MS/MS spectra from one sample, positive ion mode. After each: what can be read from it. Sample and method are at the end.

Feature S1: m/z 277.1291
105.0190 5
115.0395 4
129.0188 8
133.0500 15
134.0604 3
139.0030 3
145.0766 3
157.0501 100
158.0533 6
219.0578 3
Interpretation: Neutral formula C12H20O7 ([M+H]+); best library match Triethyl citrate, SMILES CCOC(=O)CC(O)(CC(=O)OCC)C(=O)OCC. Belongs to Organic acids and derivatives / Carboxylic acids and derivatives. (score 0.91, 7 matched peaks). Retention 481 s.
Peak formulas, by exact mass: 105.0190: C3H5O4+; 115.0395: C5H7O3+; 129.0188: C5H5O4+; 133.0500: C5H9O4+

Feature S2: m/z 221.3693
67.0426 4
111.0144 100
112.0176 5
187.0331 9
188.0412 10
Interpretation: No annotation. Retention 543 s.

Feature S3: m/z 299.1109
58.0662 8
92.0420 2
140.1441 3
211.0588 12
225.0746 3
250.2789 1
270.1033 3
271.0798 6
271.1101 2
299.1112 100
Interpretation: Triethyl citrate, CCOC(=O)CC(O)(CC(=O)OCC)C(=O)OCC; C12H20O7, [M+Na]+. No standard was run. Class: Carboxylic acids and derivatives. (p = 0.93). Retention 614 s.
Peak formulas, by exact mass: 211.0588: C8H12NaO5+ (C4H8O2 lost); 225.0746: C9H14NaO5+ (C3H6O2 lost); 271.0798: C10H16NaO7+ (C2H4 lost); 299.1112: precursor
Ranked candidates for C12H20O7 [M+Na]+: Triethyl citrate, CCOC(=O)CC(O)(CC(=O)OCC)C(=O)OCC: 93%; other: 7%

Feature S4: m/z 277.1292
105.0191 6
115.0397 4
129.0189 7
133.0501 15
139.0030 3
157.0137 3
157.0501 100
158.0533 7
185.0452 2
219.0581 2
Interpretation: Putatively Triethyl citrate (C12H20O7, [M+H]+): CCOC(=O)CC(O)(CC(=O)OCC)C(=O)OCC. Class: Organic acids and derivatives / Carboxylic acids and derivatives. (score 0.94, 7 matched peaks). Retention 394 s.
Peak formulas, by exact mass: 105.0191: C3H5O4+; 115.0397: C5H7O3+; 129.0189: C5H5O4+; 133.0501: C5H9O4+

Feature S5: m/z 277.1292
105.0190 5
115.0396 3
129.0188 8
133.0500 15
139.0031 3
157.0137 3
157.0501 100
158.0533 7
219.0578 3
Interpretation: C12H20O7, seen as [M+H]+. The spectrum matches Triethyl citrate, CCOC(=O)CC(O)(CC(=O)OCC)C(=O)OCC (MSI level 2). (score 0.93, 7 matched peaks). Retention 328 s.
Peak formulas, by exact mass: 105.0190: C3H5O4+; 115.0396: C5H7O3+; 129.0188: C5H5O4+; 133.0500: C5H9O4+

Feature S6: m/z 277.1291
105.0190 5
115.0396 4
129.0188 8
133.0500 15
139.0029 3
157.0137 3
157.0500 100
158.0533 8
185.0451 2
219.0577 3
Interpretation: Putatively Triethyl citrate (C12H20O7, [M+H]+): C(C)OC(=O)CC(O)(CC(=O)OCC)C(=O)OCC. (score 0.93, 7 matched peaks). Retention 470 s.
Peak formulas, by exact mass: 105.0190: C3H5O4+; 115.0396: C5H7O3+; 129.0188: C5H5O4+; 133.0500: C5H9O4+

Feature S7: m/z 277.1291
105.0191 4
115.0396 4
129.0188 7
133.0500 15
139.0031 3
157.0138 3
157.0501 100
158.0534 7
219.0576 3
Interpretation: [M+H]+ of Triethyl citrate (C12H20O7); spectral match. CCOC(=O)CC(O)(CC(=O)OCC)C(=O)OCC. Compound class: Carboxylic acids and derivatives. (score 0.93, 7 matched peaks). Retention 372 s.
Peak formulas, by exact mass: 105.0191: C3H5O4+; 115.0396: C5H7O3+; 129.0188: C5H5O4+; 133.0500: C5H9O4+

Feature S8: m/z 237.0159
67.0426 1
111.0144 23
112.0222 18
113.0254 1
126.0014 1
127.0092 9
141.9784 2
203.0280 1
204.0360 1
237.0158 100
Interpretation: Ion C10H9N2OS2+, likely [M+H]+ of C10H8N2OS2; structure open. (p = 0.98). Retention 500 s.
Peak formulas, by exact mass: 111.0144: C5H5NS+•; 112.0222: C5H6NS+; 127.0092: C5H5NOS+•; 141.9784: C5H4NS2+ (C5H5NO lost); 203.0280: C10H7N2OS+ (H2S lost); 237.0158: precursor
Ranked candidates for C10H8N2OS2 [M+H]+: 2-(pyridin-2-yldisulfanyl)pyridin-3-ol, Oc1cccnc1SSc1ccccn1: 30%; 6-(pyridin-2-yldisulfanyl)pyridin-3-ol, Oc1ccc(SSc2ccccn2)nc1: 21%; 6-(pyridin-2-yldisulfanyl)-1H-pyridin-2-one, O=c1cccc(SSc2ccccn2)[nH]1: 3%; other: 46%

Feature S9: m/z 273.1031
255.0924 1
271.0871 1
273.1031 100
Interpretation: Ion formula C18H13N2O+; adduct and structure open. (p = 0.99). Retention 601 s.
Peak formulas, by exact mass: 255.0924: C18H11N2+ (H2O lost); 273.1031: precursor
Ranked candidates for C18H12N2O [M+H]+: 5,7-dihydroindolo[2,3-b]carbazol-6-ol, Oc1c2[nH]c3ccccc3c2cc2c1[nH]c1ccccc12: 8%; O=C1C2=C3Nc4ccccc4C3C=CN2c2ccccc21: 5%; other: 87%

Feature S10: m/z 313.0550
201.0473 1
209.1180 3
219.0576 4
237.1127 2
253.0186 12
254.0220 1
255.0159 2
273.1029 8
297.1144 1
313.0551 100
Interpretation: No confident match or formula. Retention 569 s.

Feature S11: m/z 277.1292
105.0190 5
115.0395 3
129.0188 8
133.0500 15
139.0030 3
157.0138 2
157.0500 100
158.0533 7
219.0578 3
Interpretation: [M+H]+ of Triethyl citrate (C12H20O7); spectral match. CCOC(=O)CC(O)(CC(=O)OCC)C(=O)OCC. Compound class: Organic acids and derivatives > Carboxylic acids and derivatives. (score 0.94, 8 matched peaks). Retention 524 s.
Peak formulas, by exact mass: 105.0190: C3H5O4+; 115.0395: C5H7O3+; 129.0188: C5H5O4+; 133.0500: C5H9O4+

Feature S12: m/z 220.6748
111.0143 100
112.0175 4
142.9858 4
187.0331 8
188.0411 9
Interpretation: Not annotated. Retention 543 s.

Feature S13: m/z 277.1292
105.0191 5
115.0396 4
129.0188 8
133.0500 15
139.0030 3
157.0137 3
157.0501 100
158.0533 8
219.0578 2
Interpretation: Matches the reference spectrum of Triethyl citrate. Formula C12H20O7, ion [M+H]+, structure CCOC(=O)CC(O)(CC(=O)OCC)C(=O)OCC. (Organic acids and derivatives / Carboxylic acids and derivatives). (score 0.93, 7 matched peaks). Retention 383 s.
Peak formulas, by exact mass: 105.0191: C3H5O4+; 115.0396: C5H7O3+; 129.0188: C5H5O4+; 133.0500: C5H9O4+

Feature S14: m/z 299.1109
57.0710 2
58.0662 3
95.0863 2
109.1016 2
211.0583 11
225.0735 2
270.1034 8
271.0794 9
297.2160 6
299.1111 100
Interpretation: Triethyl citrate, CCOC(=O)CC(O)(CC(=O)OCC)C(=O)OCC; C12H20O7, [M+Na]+. No standard was run. Class: Carboxylic acids and derivatives. (p = 0.90). Retention 667 s.
Peak formulas, by exact mass: 57.0710: C4H9+; 95.0863: C7H11+; 109.1016: C8H13+; 211.0583: C8H12NaO5+ (C4H8O2 lost); 225.0735: C9H14NaO5+ (C3H6O2 lost); 271.0794: C10H16NaO7+ (C2H4 lost); 299.1111: precursor
Ranked candidates for C12H20O7 [M+Na]+: Triethyl citrate, CCOC(=O)CC(O)(CC(=O)OCC)C(=O)OCC: 90%; other: 10%

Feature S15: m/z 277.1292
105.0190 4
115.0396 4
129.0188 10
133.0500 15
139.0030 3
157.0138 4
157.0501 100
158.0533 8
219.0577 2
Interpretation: Level 2: Triethyl citrate | C12H20O7 | [M+H]+ | CCOC(=O)CC(O)(CC(=O)OCC)C(=O)OCC. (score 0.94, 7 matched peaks). Retention 503 s.
Peak formulas, by exact mass: 105.0190: C3H5O4+; 115.0396: C5H7O3+; 129.0188: C5H5O4+; 133.0500: C5H9O4+

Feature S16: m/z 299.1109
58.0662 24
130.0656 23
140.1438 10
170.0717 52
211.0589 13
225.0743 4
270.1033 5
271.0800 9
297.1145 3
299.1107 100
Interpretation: Triethyl citrate, CCOC(=O)CC(O)(CC(=O)OCC)C(=O)OCC; C12H20O7, [M+Na]+. No standard was run. (p = 0.95). Retention 506 s.
Peak formulas, by exact mass: 211.0589: C8H12NaO5+ (C4H8O2 lost); 225.0743: C9H14NaO5+ (C3H6O2 lost); 271.0800: C10H16NaO7+ (C2H4 lost); 299.1107: precursor
Ranked candidates for C12H20O7 [M+Na]+: Triethyl citrate, CCOC(=O)CC(O)(CC(=O)OCC)C(=O)OCC: 95%; other: 5%

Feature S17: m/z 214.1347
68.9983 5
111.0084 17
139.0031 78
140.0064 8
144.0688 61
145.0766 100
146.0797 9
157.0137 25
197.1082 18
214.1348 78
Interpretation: Ion C13H16N3+, likely [M+H]+ of C13H15N3; structure open. (p = 0.99). Retention 514 s.
Peak formulas, by exact mass: 144.0688: C9H8N2+•; 145.0766: C9H9N2+ (C4H7N lost); 197.1082: C13H13N2+ (NH3 lost); 214.1348: precursor

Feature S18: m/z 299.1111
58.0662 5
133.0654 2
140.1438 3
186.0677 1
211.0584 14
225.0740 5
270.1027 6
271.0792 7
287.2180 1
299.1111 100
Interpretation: Triethyl citrate, CCOC(=O)CC(O)(CC(=O)OCC)C(=O)OCC; C12H20O7, [M+Na]+. No standard was run. Class: Carboxylic acids and derivatives. (p = 0.92). Retention 527 s.
Peak formulas, by exact mass: 133.0654: C9H9O+; 211.0584: C8H12NaO5+ (C4H8O2 lost); 225.0740: C9H14NaO5+ (C3H6O2 lost); 271.0792: C10H16NaO7+ (C2H4 lost); 299.1111: precursor
Ranked candidates for C12H20O7 [M+Na]+: Triethyl citrate, CCOC(=O)CC(O)(CC(=O)OCC)C(=O)OCC: 92%; other: 8%

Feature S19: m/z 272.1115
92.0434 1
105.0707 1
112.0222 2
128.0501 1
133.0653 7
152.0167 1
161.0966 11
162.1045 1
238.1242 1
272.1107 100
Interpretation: No annotation. Retention 596 s.

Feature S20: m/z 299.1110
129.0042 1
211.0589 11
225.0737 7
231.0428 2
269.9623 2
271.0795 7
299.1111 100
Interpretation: Triethyl citrate, CCOC(=O)CC(O)(CC(=O)OCC)C(=O)OCC; C12H20O7, [M+Na]+. No standard was run. Class: Carboxylic acids and derivatives. (p = 0.91). Retention 417 s.
Peak formulas, by exact mass: 129.0042: CH5O7+; 211.0589: C8H12NaO5+ (C4H8O2 lost); 225.0737: C9H14NaO5+ (C3H6O2 lost); 271.0795: C10H16NaO7+ (C2H4 lost); 299.1111: precursor
Ranked candidates for C12H20O7 [M+Na]+: Triethyl citrate, CCOC(=O)CC(O)(CC(=O)OCC)C(=O)OCC: 91%; other: 9%

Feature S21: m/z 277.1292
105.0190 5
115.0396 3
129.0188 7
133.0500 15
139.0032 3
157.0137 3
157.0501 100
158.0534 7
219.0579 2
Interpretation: C12H20O7, seen as [M+H]+. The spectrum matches Triethyl citrate, CCOC(=O)CC(O)(CC(=O)OCC)C(=O)OCC (MSI level 2). (Organic acids and derivatives > Carboxylic acids and derivatives). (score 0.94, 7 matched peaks). Retention 405 s.
Peak formulas, by exact mass: 105.0190: C3H5O4+; 115.0396: C5H7O3+; 129.0188: C5H5O4+; 133.0500: C5H9O4+

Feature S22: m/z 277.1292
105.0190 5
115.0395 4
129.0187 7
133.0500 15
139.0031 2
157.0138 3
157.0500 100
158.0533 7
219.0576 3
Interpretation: Triethyl citrate, C12H20O7, [M+H]+, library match (level 2). SMILES CCOC(=O)CC(O)(CC(=O)OCC)C(=O)OCC. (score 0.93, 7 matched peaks). Retention 361 s.
Peak formulas, by exact mass: 105.0190: C3H5O4+; 115.0395: C5H7O3+; 129.0187: C5H5O4+; 133.0500: C5H9O4+

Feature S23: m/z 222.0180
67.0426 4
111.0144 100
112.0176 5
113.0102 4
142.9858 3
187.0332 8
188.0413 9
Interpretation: Not annotated. Retention 541 s.

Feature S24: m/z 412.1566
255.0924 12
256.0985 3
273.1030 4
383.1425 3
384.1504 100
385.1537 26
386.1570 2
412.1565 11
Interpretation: Not annotated. Retention 656 s.

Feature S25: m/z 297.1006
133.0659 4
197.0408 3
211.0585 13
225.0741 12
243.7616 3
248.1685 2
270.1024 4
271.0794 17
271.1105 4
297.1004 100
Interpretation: Unknown. Retention 529 s.

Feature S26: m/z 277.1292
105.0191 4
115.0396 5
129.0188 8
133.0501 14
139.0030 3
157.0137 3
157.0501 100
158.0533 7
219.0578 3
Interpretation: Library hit: Triethyl citrate; C12H20O7; [M+H]+; CCOC(=O)CC(O)(CC(=O)OCC)C(=O)OCC. Compound class: Carboxylic acids and derivatives. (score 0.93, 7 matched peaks). Retention 514 s.
Peak formulas, by exact mass: 105.0191: C3H5O4+; 115.0396: C5H7O3+; 129.0188: C5H5O4+; 133.0501: C5H9O4+

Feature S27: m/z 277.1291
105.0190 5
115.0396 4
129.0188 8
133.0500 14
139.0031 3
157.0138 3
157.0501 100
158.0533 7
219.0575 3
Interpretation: [M+H]+, C12H20O7, C(O)(CC(=O)OCC)(CC(=O)OCC)C(=O)OCC, Triethyl citrate [level 2]. (Organic acids and derivatives > Carboxylic acids and derivatives). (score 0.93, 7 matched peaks). Retention 535 s.
Peak formulas, by exact mass: 105.0190: C3H5O4+; 115.0396: C5H7O3+; 129.0188: C5H5O4+; 133.0500: C5H9O4+

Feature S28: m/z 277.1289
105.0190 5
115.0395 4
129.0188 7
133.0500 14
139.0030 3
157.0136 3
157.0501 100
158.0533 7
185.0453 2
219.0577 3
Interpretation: Level 2: Triethyl citrate | C12H20O7 | [M+H]+ | CCOC(=O)CC(O)(CC(=O)OCC)C(=O)OCC. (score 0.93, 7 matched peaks). Retention 492 s.
Peak formulas, by exact mass: 105.0190: C3H5O4+; 115.0395: C5H7O3+; 129.0188: C5H5O4+; 133.0500: C5H9O4+

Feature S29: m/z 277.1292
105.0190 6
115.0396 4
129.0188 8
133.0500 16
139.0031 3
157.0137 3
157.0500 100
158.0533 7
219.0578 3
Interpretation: Putatively Triethyl citrate (C12H20O7, [M+H]+): CCOC(=O)CC(O)(CC(=O)OCC)C(=O)OCC. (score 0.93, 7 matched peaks). Retention 449 s.
Peak formulas, by exact mass: 105.0190: C3H5O4+; 115.0396: C5H7O3+; 129.0188: C5H5O4+; 133.0500: C5H9O4+

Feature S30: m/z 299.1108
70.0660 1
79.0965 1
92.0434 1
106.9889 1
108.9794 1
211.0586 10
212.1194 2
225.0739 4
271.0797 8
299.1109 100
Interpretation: No confident match or formula. Retention 462 s.

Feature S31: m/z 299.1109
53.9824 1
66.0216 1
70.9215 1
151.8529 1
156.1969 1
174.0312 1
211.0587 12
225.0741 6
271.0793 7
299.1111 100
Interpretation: Triethyl citrate, CCOC(=O)CC(O)(CC(=O)OCC)C(=O)OCC; C12H20O7, [M+Na]+. No standard was run. Class: Carboxylic acids and derivatives. (p = 0.91). Retention 483 s.
Peak formulas, by exact mass: 211.0587: C8H12NaO5+ (C4H8O2 lost); 225.0741: C9H14NaO5+ (C3H6O2 lost); 271.0793: C10H16NaO7+ (C2H4 lost); 299.1111: precursor
Ranked candidates for C12H20O7 [M+Na]+: Triethyl citrate, CCOC(=O)CC(O)(CC(=O)OCC)C(=O)OCC: 91%; other: 9%

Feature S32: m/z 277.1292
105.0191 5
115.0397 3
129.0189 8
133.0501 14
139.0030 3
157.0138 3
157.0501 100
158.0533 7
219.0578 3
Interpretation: Triethyl citrate, C12H20O7, [M+H]+, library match (level 2). SMILES CCOC(=O)CC(O)(CC(=O)OCC)C(=O)OCC. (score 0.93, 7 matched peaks). Retention 350 s.
Peak formulas, by exact mass: 105.0191: C3H5O4+; 115.0397: C5H7O3+; 129.0189: C5H5O4+; 133.0501: C5H9O4+

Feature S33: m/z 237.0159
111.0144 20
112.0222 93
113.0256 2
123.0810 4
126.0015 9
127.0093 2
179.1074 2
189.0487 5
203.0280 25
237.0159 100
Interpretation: Ion C10H9N2OS2+, likely [M+H]+ of C10H8N2OS2; structure open. (p = 0.97). Retention 510 s.
Peak formulas, by exact mass: 111.0144: C5H5NS+•; 112.0222: C5H6NS+; 126.0015: C5H4NOS+; 189.0487: C10H9N2S+ (OS lost); 203.0280: C10H7N2OS+ (H2S lost); 237.0159: precursor
Ranked candidates for C10H8N2OS2 [M+H]+: 2-(pyridin-2-yldisulfanyl)pyridin-3-ol, Oc1cccnc1SSc1ccccn1: 46%; 6-(pyridin-2-yldisulfanyl)pyridin-3-ol, Oc1ccc(SSc2ccccn2)nc1: 13%; other: 41%

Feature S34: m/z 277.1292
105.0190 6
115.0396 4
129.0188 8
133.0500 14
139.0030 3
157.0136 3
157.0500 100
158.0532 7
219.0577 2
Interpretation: C12H20O7, seen as [M+H]+. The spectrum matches Triethyl citrate, CCOC(=O)CC(O)(CC(=O)OCC)C(=O)OCC (MSI level 2). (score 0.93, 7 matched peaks). Retention 427 s.
Peak formulas, by exact mass: 105.0190: C3H5O4+; 115.0396: C5H7O3+; 129.0188: C5H5O4+; 133.0500: C5H9O4+

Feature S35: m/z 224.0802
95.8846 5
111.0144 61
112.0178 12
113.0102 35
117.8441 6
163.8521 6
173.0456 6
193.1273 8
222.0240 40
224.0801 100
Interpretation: No confident match or formula. Retention 394 s.

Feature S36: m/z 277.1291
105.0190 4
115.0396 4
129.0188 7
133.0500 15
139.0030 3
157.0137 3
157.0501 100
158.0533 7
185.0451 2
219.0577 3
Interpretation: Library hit: Triethyl citrate; C12H20O7; [M+H]+; O=C(CC(O)(CC(=O)OCC)C(=O)OCC)OCC. Class: Organic acids and derivatives / Carboxylic acids and derivatives. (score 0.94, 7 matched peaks). Retention 339 s.
Peak formulas, by exact mass: 105.0190: C3H5O4+; 115.0396: C5H7O3+; 129.0188: C5H5O4+; 133.0500: C5H9O4+

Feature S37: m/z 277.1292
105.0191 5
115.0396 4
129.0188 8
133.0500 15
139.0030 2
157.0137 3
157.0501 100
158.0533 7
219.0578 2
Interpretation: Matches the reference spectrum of Triethyl citrate. Formula C12H20O7, ion [M+H]+, structure C(=O)(OCC)C(O)(CC(=O)OCC)CC(=O)OCC. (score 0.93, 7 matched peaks). Retention 416 s.
Peak formulas, by exact mass: 105.0191: C3H5O4+; 115.0396: C5H7O3+; 129.0188: C5H5O4+; 133.0500: C5H9O4+

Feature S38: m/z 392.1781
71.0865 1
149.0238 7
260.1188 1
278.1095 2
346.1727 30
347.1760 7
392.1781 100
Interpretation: Unassigned. Retention 492 s.

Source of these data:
Source: Homo sapiens
MS platform: Q Exactive
Treatment: Acetate
Time: 24 h
Material: cultured cells
Data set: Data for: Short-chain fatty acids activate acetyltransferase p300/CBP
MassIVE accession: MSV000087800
